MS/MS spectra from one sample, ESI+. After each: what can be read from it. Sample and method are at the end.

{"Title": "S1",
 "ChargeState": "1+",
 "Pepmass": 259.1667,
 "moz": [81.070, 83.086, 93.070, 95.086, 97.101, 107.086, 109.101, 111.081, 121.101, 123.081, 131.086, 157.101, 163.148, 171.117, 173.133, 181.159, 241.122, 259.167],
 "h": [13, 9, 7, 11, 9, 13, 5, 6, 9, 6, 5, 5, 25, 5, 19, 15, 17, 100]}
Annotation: C15H24NaO2+; most likely C15H24O2 as [M+Na]+. No structure assigned. Eluted at 594 s.

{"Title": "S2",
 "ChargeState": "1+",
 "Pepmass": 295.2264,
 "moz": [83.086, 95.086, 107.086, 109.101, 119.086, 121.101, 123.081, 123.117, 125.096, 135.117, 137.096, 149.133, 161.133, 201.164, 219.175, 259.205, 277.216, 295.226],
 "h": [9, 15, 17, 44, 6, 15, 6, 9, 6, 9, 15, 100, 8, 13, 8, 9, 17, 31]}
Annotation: Composition C18H31O3+; not identified further. Eluted at 607 s.

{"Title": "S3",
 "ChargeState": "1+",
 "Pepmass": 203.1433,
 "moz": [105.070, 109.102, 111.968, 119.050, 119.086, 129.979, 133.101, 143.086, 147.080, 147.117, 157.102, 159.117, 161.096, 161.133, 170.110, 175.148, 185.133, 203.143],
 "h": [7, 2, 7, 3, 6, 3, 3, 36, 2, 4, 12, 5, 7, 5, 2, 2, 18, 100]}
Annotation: Composition C14H19O+; not identified further. Eluted at 614 s.

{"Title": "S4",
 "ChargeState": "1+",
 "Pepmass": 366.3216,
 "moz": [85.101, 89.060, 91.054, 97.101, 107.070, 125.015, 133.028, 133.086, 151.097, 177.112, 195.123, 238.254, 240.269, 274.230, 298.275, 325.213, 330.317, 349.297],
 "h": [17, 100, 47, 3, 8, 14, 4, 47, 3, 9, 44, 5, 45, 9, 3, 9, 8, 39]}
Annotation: Composition C19H44NO5+; not identified further. Likely class: Organooxygen compounds. Eluted at 641 s.

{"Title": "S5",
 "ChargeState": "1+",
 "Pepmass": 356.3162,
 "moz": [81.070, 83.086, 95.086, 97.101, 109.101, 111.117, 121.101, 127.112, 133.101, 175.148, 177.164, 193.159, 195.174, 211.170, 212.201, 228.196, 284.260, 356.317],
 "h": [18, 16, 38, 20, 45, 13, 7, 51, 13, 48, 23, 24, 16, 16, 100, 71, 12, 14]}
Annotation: Composition C21H42NO3+; not identified further. Eluted at 661 s.

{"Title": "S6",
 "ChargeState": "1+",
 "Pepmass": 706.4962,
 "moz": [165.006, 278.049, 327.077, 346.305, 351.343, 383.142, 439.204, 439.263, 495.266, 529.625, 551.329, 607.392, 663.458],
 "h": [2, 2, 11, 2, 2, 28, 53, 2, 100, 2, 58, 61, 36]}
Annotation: No annotation. Eluted at 677 s.

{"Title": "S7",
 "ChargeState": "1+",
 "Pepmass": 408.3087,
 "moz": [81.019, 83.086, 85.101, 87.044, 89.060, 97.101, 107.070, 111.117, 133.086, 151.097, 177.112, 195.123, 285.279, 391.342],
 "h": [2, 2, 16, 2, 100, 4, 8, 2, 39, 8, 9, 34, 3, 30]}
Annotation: C22H43NNaO4+; most likely C22H43NO4 as [M+Na]+. No structure assigned. Eluted at 680 s.

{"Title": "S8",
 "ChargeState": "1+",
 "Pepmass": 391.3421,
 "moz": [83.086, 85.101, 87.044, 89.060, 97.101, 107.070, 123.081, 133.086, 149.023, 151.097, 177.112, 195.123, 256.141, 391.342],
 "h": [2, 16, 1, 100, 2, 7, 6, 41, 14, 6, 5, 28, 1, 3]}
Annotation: Composition C22H47O5+; not identified further. Likely class: Organooxygen compounds. Eluted at 681 s.

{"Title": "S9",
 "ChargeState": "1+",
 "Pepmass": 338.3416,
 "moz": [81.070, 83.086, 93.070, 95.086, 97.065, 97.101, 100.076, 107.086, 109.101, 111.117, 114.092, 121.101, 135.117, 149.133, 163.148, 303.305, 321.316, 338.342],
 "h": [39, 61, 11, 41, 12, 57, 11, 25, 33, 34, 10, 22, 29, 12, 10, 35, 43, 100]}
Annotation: Composition C22H44NO+; not identified further. Likely class: Fatty Acyls. Eluted at 686 s.

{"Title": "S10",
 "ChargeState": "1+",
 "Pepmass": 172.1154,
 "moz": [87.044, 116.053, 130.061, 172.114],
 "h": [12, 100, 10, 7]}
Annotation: C9H18NS+; most likely C9H17NS as [M+H]+. No structure assigned. Eluted at 690 s.
Chance of each structure for C9H17NS [M+H]+: CC1=NC(CC(C)C)SC1C: 0.35; something else: 0.65

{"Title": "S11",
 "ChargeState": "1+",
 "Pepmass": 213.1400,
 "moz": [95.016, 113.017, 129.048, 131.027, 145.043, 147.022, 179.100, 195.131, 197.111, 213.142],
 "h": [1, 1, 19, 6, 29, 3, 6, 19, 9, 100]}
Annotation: Unknown. Eluted at 695 s.

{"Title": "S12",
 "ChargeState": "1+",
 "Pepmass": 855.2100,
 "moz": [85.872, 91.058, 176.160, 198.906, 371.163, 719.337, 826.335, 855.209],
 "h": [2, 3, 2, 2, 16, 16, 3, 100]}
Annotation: Unknown. Eluted at 702 s.

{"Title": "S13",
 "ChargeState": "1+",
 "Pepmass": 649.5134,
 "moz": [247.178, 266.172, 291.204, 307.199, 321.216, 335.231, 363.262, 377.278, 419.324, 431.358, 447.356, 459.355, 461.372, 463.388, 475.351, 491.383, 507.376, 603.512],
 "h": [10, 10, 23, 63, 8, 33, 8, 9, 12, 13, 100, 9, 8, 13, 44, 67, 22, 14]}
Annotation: No annotation. Eluted at 718 s.

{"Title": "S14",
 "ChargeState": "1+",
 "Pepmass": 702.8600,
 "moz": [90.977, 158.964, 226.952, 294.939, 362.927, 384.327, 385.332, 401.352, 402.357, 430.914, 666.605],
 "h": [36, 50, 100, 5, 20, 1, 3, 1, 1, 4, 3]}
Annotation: No annotation. Eluted at 725 s.

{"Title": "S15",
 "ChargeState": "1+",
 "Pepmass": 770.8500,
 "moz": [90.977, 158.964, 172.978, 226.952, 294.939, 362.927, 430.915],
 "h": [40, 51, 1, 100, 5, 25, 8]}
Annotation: Unknown. Eluted at 736 s.

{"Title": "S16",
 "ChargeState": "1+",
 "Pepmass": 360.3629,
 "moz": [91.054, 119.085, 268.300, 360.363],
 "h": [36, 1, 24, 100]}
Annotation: Cetalkonium, CCCCCCCCCCCCCCCC[N+](C)(C)Cc1ccccc1 or a close isomer (C25H46N, [M]+). Likely class: Benzene and substituted derivatives. Eluted at 739 s.
Chance of each structure for C25H46N [M]+: Cetalkonium, CCCCCCCCCCCCCCCC[N+](C)(C)Cc1ccccc1: 0.97; something else: 0.03

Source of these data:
Species: Pseudo-nitzschia subpacifica
Mass spectrometer: Q-Exactive
Run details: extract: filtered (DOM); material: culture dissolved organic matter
Dataset: Pseudonitzschia Metabolomes
Keywords: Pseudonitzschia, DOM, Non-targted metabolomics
